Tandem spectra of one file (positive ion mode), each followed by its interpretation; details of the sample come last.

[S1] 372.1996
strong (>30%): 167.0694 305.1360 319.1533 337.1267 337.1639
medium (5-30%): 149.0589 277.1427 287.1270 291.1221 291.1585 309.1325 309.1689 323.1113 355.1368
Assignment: C18H30NO7+; most likely C18H26O7 as [M+NH4]+. No structure assigned. RT = 333 s.
Assigned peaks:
- 149.0589 C9H9O2+
- 167.0694 C9H11O3+
- 277.1427 C16H21O4+ (loss of C2H9NO3)
- 287.1270 C17H19O4+ (loss of CH11NO3)
- 305.1360 C17H21O5+ (loss of CH9NO2)
- 309.1689 C17H25O5+ (loss of CH5NO2)

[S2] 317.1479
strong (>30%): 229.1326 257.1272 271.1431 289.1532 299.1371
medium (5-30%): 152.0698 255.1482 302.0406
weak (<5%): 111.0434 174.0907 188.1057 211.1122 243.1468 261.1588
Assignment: The ion is C17H21N2O4+. RT = 337 s.
Assigned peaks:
- 152.0698 C8H10NO2+
- 229.1326 C14H17N2O+ (loss of C3H4O3)
- 243.1468 C15H19N2O+ (loss of C2H2O3)
- 255.1482 C16H19N2O+ (loss of CH2O3)
- 257.1272 C15H17N2O2+ (loss of C2H4O2)
- 271.1431 C16H19N2O2+ (loss of CH2O2)
- 289.1532 C16H21N2O3+ (loss of CO)
- 299.1371 C17H19N2O3+ (loss of H2O)

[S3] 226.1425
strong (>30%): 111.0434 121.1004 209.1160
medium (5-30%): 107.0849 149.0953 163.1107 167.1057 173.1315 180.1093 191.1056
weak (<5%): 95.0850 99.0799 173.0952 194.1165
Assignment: The ion is C12H20NO3+. RT = 329 s.
Assigned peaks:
- 95.0850 C7H11+
- 99.0799 C6H11O+
- 107.0849 C8H11+
- 111.0434 C6H7O2+
- 149.0953 C10H13O+ (loss of C2H7NO2)
- 163.1107 C11H15O+ (loss of CH5NO2)
- 167.1057 C10H15O2+ (loss of C2H5NO)
- 173.0952 C12H13O+ (loss of 2 H2O + NH3)
- 191.1056 C12H15O2+ (loss of H2O + NH3)
- 194.1165 C11H16NO2+ (loss of CH4O)
- 209.1160 C12H17O3+ (loss of NH3)

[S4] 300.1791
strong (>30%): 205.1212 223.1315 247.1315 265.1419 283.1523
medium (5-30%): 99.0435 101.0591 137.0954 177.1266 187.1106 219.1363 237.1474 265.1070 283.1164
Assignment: C15H26NO5+; most likely C15H22O5 as [M+NH4]+. No structure assigned. RT = 330 s.
Chance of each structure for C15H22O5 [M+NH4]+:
- 2,5,8,11,14-Pentadecanepentone, CC(=O)CCC(=O)CCC(=O)CCC(=O)CCC(C)=O (13%)
- not listed (87%)
Assigned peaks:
- 99.0435 C5H7O2+
- 101.0591 C5H9O2+
- 137.0954 C9H13O+
- 177.1266 C12H17O+
- 187.1106 C13H15O+
- 205.1212 C13H17O2+ (loss of C2H9NO3)
- 219.1363 C14H19O2+ (loss of CH7NO3)
- 223.1315 C13H19O3+ (loss of C2H7NO2)
- 237.1474 C14H21O3+ (loss of CH5NO2)
- 247.1315 C15H19O3+ (loss of 2 H2O + NH3)
- 265.1419 C15H21O4+ (loss of H2O + NH3)
- 283.1523 C15H23O5+ (loss of NH3)

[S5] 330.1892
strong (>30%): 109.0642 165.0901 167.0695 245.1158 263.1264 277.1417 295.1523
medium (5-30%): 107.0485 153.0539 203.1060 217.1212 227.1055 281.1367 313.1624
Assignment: C16H28NO6+; most likely C16H24O6 as [M+NH4]+. No structure assigned. RT = 343 s.
Assigned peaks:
- 107.0485 C7H7O+
- 109.0642 C7H9O+
- 153.0539 C8H9O3+
- 165.0901 C10H13O2+
- 167.0695 C9H11O3+
- 203.1060 C13H15O2+
- 217.1212 C14H17O2+
- 227.1055 C15H15O2+
- 245.1158 C15H17O3+ (loss of CH11NO3)
- 263.1264 C15H19O4+ (loss of CH9NO2)
- 277.1417 C16H21O4+ (loss of 2 H2O + NH3)
- 281.1367 C15H21O5+ (loss of CH7NO)
- 295.1523 C16H23O5+ (loss of H2O + NH3)
- 313.1624 C16H25O6+ (loss of NH3)

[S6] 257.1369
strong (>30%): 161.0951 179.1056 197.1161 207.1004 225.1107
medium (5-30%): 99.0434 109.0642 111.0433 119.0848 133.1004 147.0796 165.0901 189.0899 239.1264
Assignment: C13H21O5+; most likely C13H20O5 as [M+H]+. No structure assigned. RT = 331 s.
Assigned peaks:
- 99.0434 C5H7O2+
- 109.0642 C7H9O+
- 111.0433 C6H7O2+
- 119.0848 C9H11+
- 133.1004 C10H13+
- 147.0796 C10H11O+
- 161.0951 C11H13O+ (loss of C2H8O4)
- 165.0901 C10H13O2+ (loss of C3H8O3)
- 179.1056 C11H15O2+ (loss of C2H6O3)
- 189.0899 C12H13O2+ (loss of CH8O3)
- 197.1161 C11H17O3+ (loss of C2H4O2)
- 207.1004 C12H15O3+ (loss of CH6O2)
- 225.1107 C12H17O4+ (loss of CH4O)
- 239.1264 C13H19O4+ (loss of H2O)

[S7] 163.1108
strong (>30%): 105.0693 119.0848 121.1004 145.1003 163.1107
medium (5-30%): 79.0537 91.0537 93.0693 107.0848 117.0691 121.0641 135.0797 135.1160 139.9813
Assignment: The ion is C11H15O+. Possibly formed in the source. RT = 332 s.
Assigned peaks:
- 79.0537 C6H7+ (loss of C5H8O)
- 91.0537 C7H7+ (loss of C4H8O)
- 93.0693 C7H9+ (loss of C4H6O)
- 105.0693 C8H9+ (loss of C3H6O)
- 107.0848 C8H11+ (loss of C3H4O)
- 117.0691 C9H9+ (loss of C2H6O)
- 119.0848 C9H11+ (loss of C2H4O)
- 121.0641 C8H9O+ (loss of C3H6)
- 135.0797 C9H11O+ (loss of C2H4)
- 135.1160 C10H15+ (loss of CO)
- 145.1003 C11H13+ (loss of H2O)

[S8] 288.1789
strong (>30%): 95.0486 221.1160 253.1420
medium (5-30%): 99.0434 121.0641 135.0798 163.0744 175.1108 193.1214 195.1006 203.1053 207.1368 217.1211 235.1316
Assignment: The ion is C14H26NO5+. RT = 335 s.
Assigned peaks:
- 95.0486 C6H7O+
- 99.0434 C5H7O2+
- 121.0641 C8H9O+
- 135.0798 C9H11O+
- 175.1108 C12H15O+
- 193.1214 C12H17O2+ (loss of C2H9NO3)
- 195.1006 C11H15O3+ (loss of C3H11NO2)
- 203.1053 C13H15O2+ (loss of CH11NO3)
- 207.1368 C13H19O2+ (loss of CH7NO3)
- 217.1211 C14H17O2+ (loss of H9NO3)
- 221.1160 C13H17O3+ (loss of CH9NO2)
- 235.1316 C14H19O3+ (loss of 2 H2O + NH3)
- 253.1420 C14H21O4+ (loss of H2O + NH3)

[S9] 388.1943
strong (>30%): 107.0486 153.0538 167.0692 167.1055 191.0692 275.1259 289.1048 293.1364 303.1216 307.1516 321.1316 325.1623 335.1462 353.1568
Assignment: C18H30NO8+; most likely C18H26O8 as [M+NH4]+. No structure assigned. RT = 339 s.
Assigned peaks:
- 107.0486 C7H7O+
- 153.0538 C8H9O3+
- 167.0692 C9H11O3+
- 167.1055 C10H15O2+
- 191.0692 C11H11O3+
- 275.1259 C16H19O4+
- 289.1048 C16H17O5+ (loss of C2H13NO3)
- 293.1364 C16H21O5+ (loss of C2H9NO3)
- 303.1216 C17H19O5+ (loss of CH11NO3)
- 307.1516 C17H23O5+ (loss of CH7NO3)
- 321.1316 C17H21O6+ (loss of CH9NO2)
- 325.1623 C17H25O6+ (loss of CH5NO2)
- 335.1462 C18H23O6+ (loss of 2 H2O + NH3)
- 353.1568 C18H25O7+ (loss of H2O + NH3)

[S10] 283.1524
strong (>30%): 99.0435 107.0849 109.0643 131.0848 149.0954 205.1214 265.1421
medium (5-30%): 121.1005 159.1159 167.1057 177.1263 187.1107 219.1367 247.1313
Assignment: The ion is C15H23O5+. RT = 337 s.
Assigned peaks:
- 99.0435 C5H7O2+
- 107.0849 C8H11+
- 109.0643 C7H9O+
- 131.0848 C10H11+
- 149.0954 C10H13O+
- 159.1159 C12H15+
- 167.1057 C10H15O2+
- 177.1263 C12H17O+
- 187.1107 C13H15O+ (loss of C2H8O4)
- 205.1214 C13H17O2+ (loss of C2H6O3)
- 219.1367 C14H19O2+ (loss of CH2O2 + H2O)
- 247.1313 C15H19O3+ (loss of 2 H2O)
- 265.1421 C15H21O4+ (loss of H2O)

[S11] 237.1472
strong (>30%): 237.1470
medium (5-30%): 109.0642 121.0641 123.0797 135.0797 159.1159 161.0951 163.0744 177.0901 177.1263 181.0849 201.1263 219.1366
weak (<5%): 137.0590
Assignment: The ion is C14H21O3+. RT = 339 s.
Assigned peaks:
- 109.0642 C7H9O+
- 121.0641 C8H9O+
- 123.0797 C8H11O+
- 135.0797 C9H11O+
- 137.0590 C8H9O2+
- 159.1159 C12H15+ (loss of C2H6O3)
- 161.0951 C11H13O+ (loss of C3H8O2)
- 163.0744 C10H11O2+ (loss of C4H10O)
- 177.0901 C11H13O2+ (loss of C3H8O)
- 177.1263 C12H17O+ (loss of C2H4O2)
- 181.0849 C10H13O3+ (loss of C4H8)
- 201.1263 C14H17O+ (loss of 2 H2O)
- 219.1366 C14H19O2+ (loss of H2O)
- 237.1470 C14H21O3+ precursor

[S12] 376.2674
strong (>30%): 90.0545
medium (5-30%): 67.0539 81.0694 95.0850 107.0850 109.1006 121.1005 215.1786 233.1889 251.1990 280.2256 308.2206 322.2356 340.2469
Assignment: C19H38NO6+; most likely C19H37NO6 as [M+H]+. No structure assigned. RT = 336 s.
Assigned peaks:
- 67.0539 C5H7+
- 81.0694 C6H9+
- 90.0545 C3H8NO2+
- 95.0850 C7H11+
- 107.0850 C8H11+
- 109.1006 C8H13+
- 215.1786 C16H23+
- 233.1889 C16H25O+
- 251.1990 C16H27O2+
- 280.2256 C17H30NO2+ (loss of C2H8O4)
- 308.2206 C18H30NO3+ (loss of CH8O3)
- 322.2356 C19H32NO3+ (loss of 3 H2O)
- 340.2469 C19H34NO4+ (loss of 2 H2O)

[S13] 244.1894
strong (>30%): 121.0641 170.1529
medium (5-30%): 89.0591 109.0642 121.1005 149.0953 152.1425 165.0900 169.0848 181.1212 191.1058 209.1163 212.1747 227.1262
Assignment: The ion is C13H26NO3+. RT = 332 s.
Assigned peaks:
- 109.0642 C7H9O+
- 121.0641 C8H9O+
- 149.0953 C10H13O+ (loss of C3H13NO2)
- 152.1425 C10H18N+ (loss of C3H8O3)
- 170.1529 C10H20NO+ (loss of C3H6O2)
- 181.1212 C11H17O2+ (loss of C2H9NO)

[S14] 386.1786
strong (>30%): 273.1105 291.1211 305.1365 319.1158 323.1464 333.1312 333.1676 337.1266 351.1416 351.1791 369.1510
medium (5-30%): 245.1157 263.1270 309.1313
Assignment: C18H28NO8+; most likely C18H24O8 as [M+NH4]+. No structure assigned. RT = 331 s.
Assigned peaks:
- 245.1157 C15H17O3+
- 263.1270 C15H19O4+
- 273.1105 C16H17O4+
- 291.1211 C16H19O5+ (loss of C2H9NO3)
- 305.1365 C17H21O5+ (loss of CH7NO3)
- 309.1313 C16H21O6+ (loss of C2H7NO2)
- 319.1158 C17H19O6+ (loss of CH9NO2)
- 323.1464 C17H23O6+ (loss of CH5NO2)
- 333.1312 C18H21O6+ (loss of 2 H2O + NH3)
- 337.1266 C17H21O7+ (loss of CH7NO)
- 351.1416 C18H23O7+ (loss of H2O + NH3)

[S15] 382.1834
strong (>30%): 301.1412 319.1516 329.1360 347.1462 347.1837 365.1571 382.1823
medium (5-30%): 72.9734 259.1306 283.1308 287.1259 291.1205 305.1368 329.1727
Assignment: C19H28NO7+; most likely C19H24O7 as [M+NH4]+. No structure assigned. RT = 340 s.
Assigned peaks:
- 259.1306 C16H19O3+
- 283.1308 C18H19O3+ (loss of CH9NO4)
- 287.1259 C17H19O4+ (loss of C2H9NO3)
- 291.1205 C16H19O5+ (loss of C3H9NO2)
- 301.1412 C18H21O4+ (loss of CH7NO3)
- 305.1368 C17H21O5+ (loss of C2H7NO2)
- 319.1516 C18H23O5+ (loss of CH5NO2)
- 329.1360 C19H21O5+ (loss of 2 H2O + NH3)
- 347.1462 C19H23O6+ (loss of H2O + NH3)
- 365.1571 C19H25O7+ (loss of NH3)
- 382.1823 C19H28NO7+ precursor

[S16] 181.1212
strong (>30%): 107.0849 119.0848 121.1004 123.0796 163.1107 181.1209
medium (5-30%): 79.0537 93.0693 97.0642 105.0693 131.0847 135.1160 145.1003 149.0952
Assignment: The ion is C11H17O2+. Possibly formed in the source. May be an in-source fragment of S13. RT = 330 s.
Assigned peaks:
- 79.0537 C6H7+
- 93.0693 C7H9+ (loss of C4H8O2)
- 97.0642 C6H9O+ (loss of C5H8O)
- 105.0693 C8H9+ (loss of C3H8O2)
- 107.0849 C8H11+ (loss of C3H6O2)
- 119.0848 C9H11+ (loss of C2H6O2)
- 123.0796 C8H11O+ (loss of C3H6O)
- 131.0847 C10H11+ (loss of CH6O2)
- 135.1160 C10H15+ (loss of CH2O2)
- 145.1003 C11H13+ (loss of 2 H2O)
- 149.0952 C10H13O+ (loss of CH4O)
- 163.1107 C11H15O+ (loss of H2O)
- 181.1209 C11H17O2+ precursor

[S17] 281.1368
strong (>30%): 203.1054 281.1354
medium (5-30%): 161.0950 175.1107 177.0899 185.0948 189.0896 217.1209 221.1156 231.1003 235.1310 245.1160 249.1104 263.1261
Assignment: The ion is C15H21O5+. RT = 330 s.
Assigned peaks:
- 161.0950 C11H13O+
- 175.1107 C12H15O+
- 177.0899 C11H13O2+
- 185.0948 C13H13O+ (loss of C2H8O4)
- 189.0896 C12H13O2+ (loss of C3H8O3)
- 203.1054 C13H15O2+ (loss of C2H6O3)
- 217.1209 C14H17O2+ (loss of CH2O2 + H2O)
- 221.1156 C13H17O3+ (loss of C2H4O2)
- 231.1003 C14H15O3+ (loss of CH6O2)
- 235.1310 C14H19O3+ (loss of CH2O2)
- 245.1160 C15H17O3+ (loss of 2 H2O)
- 249.1104 C14H17O4+ (loss of CH4O)
- 263.1261 C15H19O4+ (loss of H2O)
- 281.1354 C15H21O5+ precursor

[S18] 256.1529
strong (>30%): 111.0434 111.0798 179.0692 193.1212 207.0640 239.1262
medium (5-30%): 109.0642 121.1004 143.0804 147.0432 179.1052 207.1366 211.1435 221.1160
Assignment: C13H22NO4+; most likely C13H18O4 as [M+NH4]+. No structure assigned. RT = 331 s.
Assigned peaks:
- 109.0642 C7H9O+
- 111.0434 C6H7O2+
- 111.0798 C7H11O+
- 179.0692 C10H11O3+ (loss of C3H11NO)
- 179.1052 C11H15O2+ (loss of C2H7NO2)
- 193.1212 C12H17O2+ (loss of CH5NO2)
- 221.1160 C13H17O3+ (loss of H2O + NH3)
- 239.1262 C13H19O4+ (loss of NH3)

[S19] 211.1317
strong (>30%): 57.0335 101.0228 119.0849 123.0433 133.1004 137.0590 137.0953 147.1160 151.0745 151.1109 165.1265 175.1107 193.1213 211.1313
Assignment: The ion is C12H19O3+. RT = 334 s.
Assigned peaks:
- 57.0335 C3H5O+
- 101.0228 C4H5O3+
- 119.0849 C9H11+ (loss of C3H8O3)
- 123.0433 C7H7O2+ (loss of C5H12O)
- 133.1004 C10H13+ (loss of C2H6O3)
- 137.0590 C8H9O2+ (loss of C4H10O)
- 137.0953 C9H13O+ (loss of C3H6O2)
- 147.1160 C11H15+ (loss of CH2O2 + H2O)
- 151.0745 C9H11O2+ (loss of C3H8O)
- 151.1109 C10H15O+ (loss of C2H4O2)
- 165.1265 C11H17O+ (loss of CH2O2)
- 175.1107 C12H15O+ (loss of 2 H2O)
- 193.1213 C12H17O2+ (loss of H2O)
- 211.1313 C12H19O3+ precursor

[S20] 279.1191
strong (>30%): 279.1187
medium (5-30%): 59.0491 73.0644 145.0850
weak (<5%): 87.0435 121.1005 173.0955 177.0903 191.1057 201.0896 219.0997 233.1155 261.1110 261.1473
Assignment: The ion is C13H20NaO5+. Another ion of the same compound would help confirm this. RT = 331 s.
Assigned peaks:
- 59.0491 C3H7O+
- 73.0644 C4H9O+
- 87.0435 C4H7O2+
- 145.0850 C7H13O3+
- 173.0955 C12H13O+
- 177.0903 C11H13O2+
- 191.1057 C12H15O2+ (loss of CH5NaO3)
- 201.0896 C13H13O2+ (loss of H7NaO3)
- 219.0997 C13H15O3+ (loss of H5NaO2)
- 279.1187 C13H20NaO5+ precursor

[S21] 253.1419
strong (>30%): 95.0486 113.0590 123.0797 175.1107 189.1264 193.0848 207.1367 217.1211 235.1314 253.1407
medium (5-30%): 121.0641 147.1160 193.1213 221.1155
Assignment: The ion is C14H21O4+. RT = 334 s.
Assigned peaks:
- 95.0486 C6H7O+
- 113.0590 C6H9O2+
- 121.0641 C8H9O+
- 123.0797 C8H11O+
- 147.1160 C11H15+
- 175.1107 C12H15O+ (loss of C2H6O3)
- 189.1264 C13H17O+ (loss of CH2O2 + H2O)
- 193.0848 C11H13O3+ (loss of C3H8O)
- 193.1213 C12H17O2+ (loss of C2H4O2)
- 207.1367 C13H19O2+ (loss of CH2O2)
- 217.1211 C14H17O2+ (loss of 2 H2O)
- 221.1155 C13H17O3+ (loss of CH4O)
- 235.1314 C14H19O3+ (loss of H2O)
- 253.1407 C14H21O4+ precursor

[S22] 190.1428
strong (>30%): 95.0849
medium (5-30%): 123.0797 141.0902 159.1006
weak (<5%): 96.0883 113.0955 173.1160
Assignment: The ion is C9H20NO3+. RT = 341 s.
Assigned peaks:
- 95.0849 C7H11+ (loss of C2H9NO3)
- 123.0797 C8H11O+ (loss of CH9NO2)
- 141.0902 C8H13O2+ (loss of CH7NO)
- 159.1006 C8H15O3+ (loss of CH5N)
- 173.1160 C9H17O3+ (loss of NH3)

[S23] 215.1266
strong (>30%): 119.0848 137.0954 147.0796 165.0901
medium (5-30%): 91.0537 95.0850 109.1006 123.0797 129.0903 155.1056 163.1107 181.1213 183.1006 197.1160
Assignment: The ion is C11H19O4+. RT = 342 s.
Assigned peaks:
- 91.0537 C7H7+
- 95.0850 C7H11+
- 109.1006 C8H13+
- 119.0848 C9H11+ (loss of C2H8O4)
- 123.0797 C8H11O+ (loss of C3H8O3)
- 129.0903 C7H13O2+ (loss of C4H6O2)
- 137.0954 C9H13O+ (loss of C2H6O3)
- 147.0796 C10H11O+ (loss of CH8O3)
- 155.1056 C9H15O2+ (loss of C2H4O2)
- 165.0901 C10H13O2+ (loss of CH6O2)
- 183.1006 C10H15O3+ (loss of CH4O)
- 197.1160 C11H17O3+ (loss of H2O)

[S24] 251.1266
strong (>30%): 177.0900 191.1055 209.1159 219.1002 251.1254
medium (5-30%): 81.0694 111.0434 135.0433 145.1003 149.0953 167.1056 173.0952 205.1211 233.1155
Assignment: The ion is C14H19O4+. RT = 337 s.
Assigned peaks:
- 81.0694 C6H9+
- 111.0434 C6H7O2+
- 135.0433 C8H7O2+
- 145.1003 C11H13+
- 149.0953 C10H13O+
- 167.1056 C10H15O2+ (loss of C4H4O2)
- 173.0952 C12H13O+ (loss of C2H6O3)
- 177.0900 C11H13O2+ (loss of C3H6O2)
- 191.1055 C12H15O2+ (loss of C2H4O2)
- 205.1211 C13H17O2+ (loss of CH2O2)
- 209.1159 C12H17O3+ (loss of C2H2O)
- 219.1002 C13H15O3+ (loss of CH4O)
- 233.1155 C14H17O3+ (loss of H2O)
- 251.1254 C14H19O4+ precursor

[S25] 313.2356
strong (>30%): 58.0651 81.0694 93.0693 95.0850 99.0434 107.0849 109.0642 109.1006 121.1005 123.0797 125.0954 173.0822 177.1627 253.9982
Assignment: C18H33O4+; most likely C18H32O4 as [M+H]+. No structure assigned. RT = 339 s.
Assigned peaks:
- 81.0694 C6H9+
- 93.0693 C7H9+
- 95.0850 C7H11+
- 99.0434 C5H7O2+
- 107.0849 C8H11+
- 109.0642 C7H9O+
- 109.1006 C8H13+
- 123.0797 C8H11O+
- 125.0954 C8H13O+
- 177.1627 C13H21+

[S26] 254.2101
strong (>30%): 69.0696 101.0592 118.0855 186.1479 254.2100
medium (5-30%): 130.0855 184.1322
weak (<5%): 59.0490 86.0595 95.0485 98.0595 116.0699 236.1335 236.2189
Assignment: The ion is C15H28NO2+. RT = 337 s.
Assigned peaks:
- 69.0696 C5H9+
- 101.0592 C5H9O2+
- 118.0855 C5H12NO2+
- 130.0855 C6H12NO2+
- 184.1322 C10H18NO2+ (loss of C5H10)
- 186.1479 C10H20NO2+ (loss of C5H8)
- 254.2100 C15H28NO2+ precursor

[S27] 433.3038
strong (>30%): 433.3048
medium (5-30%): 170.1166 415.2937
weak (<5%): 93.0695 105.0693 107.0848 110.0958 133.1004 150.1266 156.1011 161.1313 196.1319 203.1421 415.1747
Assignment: The ion is C25H41N2O4+. RT = 330 s.
Assigned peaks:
- 93.0695 C7H9+
- 105.0693 C8H9+
- 107.0848 C8H11+
- 110.0958 C7H12N+
- 133.1004 C10H13+
- 150.1266 C10H16N+
- 156.1011 C8H14NO2+
- 161.1313 C12H17+
- 170.1166 C9H16NO2+
- 196.1319 C11H18NO2+
- 203.1421 C14H19O+
- 415.2937 C25H39N2O3+ (loss of H2O)
- 433.3048 C25H41N2O4+ precursor

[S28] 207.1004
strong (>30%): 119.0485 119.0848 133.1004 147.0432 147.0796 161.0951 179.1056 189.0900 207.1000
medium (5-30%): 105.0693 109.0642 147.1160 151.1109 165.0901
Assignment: The ion is C12H15O3+. RT = 332 s.
Assigned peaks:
- 105.0693 C8H9+
- 109.0642 C7H9O+ (loss of C5H6O2)
- 119.0485 C8H7O+ (loss of C4H8O2)
- 119.0848 C9H11+ (loss of C3H4O3)
- 133.1004 C10H13+ (loss of C2H2O3)
- 147.0432 C9H7O2+ (loss of C3H8O)
- 147.0796 C10H11O+ (loss of C2H4O2)
- 151.1109 C10H15O+ (loss of C2O2)
- 161.0951 C11H13O+ (loss of CH2O2)
- 165.0901 C10H13O2+ (loss of C2H2O)
- 179.1056 C11H15O2+ (loss of CO)
- 189.0900 C12H13O2+ (loss of H2O)
- 207.1000 C12H15O3+ precursor

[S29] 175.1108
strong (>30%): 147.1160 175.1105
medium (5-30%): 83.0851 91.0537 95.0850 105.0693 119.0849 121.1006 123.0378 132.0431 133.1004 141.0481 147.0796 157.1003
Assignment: The ion is C12H15O+. RT = 339 s.
Assigned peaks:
- 83.0851 C6H11+ (loss of C6H4O)
- 91.0537 C7H7+ (loss of C5H8O)
- 95.0850 C7H11+ (loss of C5H4O)
- 105.0693 C8H9+ (loss of C4H6O)
- 119.0849 C9H11+ (loss of C3H4O)
- 133.1004 C10H13+ (loss of C2H2O)
- 147.0796 C10H11O+ (loss of C2H4)
- 147.1160 C11H15+ (loss of CO)
- 157.1003 C12H13+ (loss of H2O)
- 175.1105 C12H15O+ precursor

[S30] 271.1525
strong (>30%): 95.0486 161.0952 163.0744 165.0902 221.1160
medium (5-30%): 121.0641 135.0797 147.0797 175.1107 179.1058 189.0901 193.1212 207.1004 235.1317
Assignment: The ion is C14H23O5+. RT = 335 s.
Assigned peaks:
- 95.0486 C6H7O+
- 121.0641 C8H9O+
- 135.0797 C9H11O+
- 147.0797 C10H11O+
- 161.0952 C11H13O+
- 165.0902 C10H13O2+
- 175.1107 C12H15O+ (loss of C2H8O4)
- 179.1058 C11H15O2+ (loss of C3H8O3)
- 189.0901 C12H13O2+ (loss of C2H10O3)
- 193.1212 C12H17O2+ (loss of C2H6O3)
- 207.1004 C12H15O3+ (loss of C2H8O2)
- 221.1160 C13H17O3+ (loss of CH6O2)
- 235.1317 C14H19O3+ (loss of 2 H2O)

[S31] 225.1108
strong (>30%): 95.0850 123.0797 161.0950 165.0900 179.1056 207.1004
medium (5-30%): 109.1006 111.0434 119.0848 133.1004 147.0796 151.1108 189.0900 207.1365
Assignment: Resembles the [M+H]+ spectrum of Hydroxyphenyllactic acid (O=C(O)C(O)Cc1ccc(O)cc1, m/z 183.0652); the precursor differs by +C3H6. Formula C12H16O4, [M+H]+. Treat the relationship as a lead only. RT = 334 s.
Assigned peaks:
- 95.0850 C7H11+
- 109.1006 C8H13+
- 123.0797 C8H11O+
- 133.1004 C10H13+ (loss of C2H4O4)
- 147.0796 C10H11O+ (loss of C2H6O3)
- 151.1108 C10H15O+ (loss of C2H2O3)
- 161.0950 C11H13O+ (loss of CH2O2 + H2O)
- 165.0900 C10H13O2+ (loss of C2H4O2)
- 179.1056 C11H15O2+ (loss of CH2O2)
- 189.0900 C12H13O2+ (loss of 2 H2O)
- 207.1004 C12H15O3+ (loss of H2O)

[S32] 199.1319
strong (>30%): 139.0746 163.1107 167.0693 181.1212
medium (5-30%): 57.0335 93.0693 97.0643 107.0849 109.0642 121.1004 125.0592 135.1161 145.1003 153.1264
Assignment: The ion is C11H19O3+. RT = 335 s.
Assigned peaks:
- 57.0335 C3H5O+
- 93.0693 C7H9+
- 97.0643 C6H9O+
- 107.0849 C8H11+ (loss of C3H8O3)
- 109.0642 C7H9O+ (loss of C4H10O2)
- 125.0592 C7H9O2+ (loss of C4H10O)
- 135.1161 C10H15+ (loss of CH2O2 + H2O)
- 139.0746 C8H11O2+ (loss of C3H8O)
- 145.1003 C11H13+ (loss of 3 H2O)
- 153.1264 C10H17O+ (loss of CH2O2)
- 163.1107 C11H15O+ (loss of 2 H2O)
- 181.1212 C11H17O2+ (loss of H2O)

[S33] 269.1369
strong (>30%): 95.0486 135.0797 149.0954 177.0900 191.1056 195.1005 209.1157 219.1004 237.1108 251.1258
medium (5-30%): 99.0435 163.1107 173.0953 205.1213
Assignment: C14H21O5+; most likely C14H20O5 as [M+H]+. No structure assigned. RT = 338 s.
Assigned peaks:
- 95.0486 C6H7O+
- 99.0435 C5H7O2+
- 135.0797 C9H11O+
- 149.0954 C10H13O+
- 163.1107 C11H15O+
- 173.0953 C12H13O+ (loss of C2H8O4)
- 177.0900 C11H13O2+ (loss of C3H8O3)
- 191.1056 C12H15O2+ (loss of C2H6O3)
- 195.1005 C11H15O3+ (loss of C3H6O2)
- 205.1213 C13H17O2+ (loss of CH2O2 + H2O)
- 209.1157 C12H17O3+ (loss of C2H4O2)
- 219.1004 C13H15O3+ (loss of CH6O2)
- 237.1108 C13H17O4+ (loss of CH4O)
- 251.1258 C14H19O4+ (loss of H2O)

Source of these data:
Listed for the study as a whole: environmental samples, Synechococcus
Instrument: Q Exactive Plus
Preparation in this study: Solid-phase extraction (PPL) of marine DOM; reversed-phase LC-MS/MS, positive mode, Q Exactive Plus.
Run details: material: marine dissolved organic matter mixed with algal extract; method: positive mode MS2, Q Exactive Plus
Dataset: DOM Inter-Laboratory-LCMS-2021-Lab030
MassIVE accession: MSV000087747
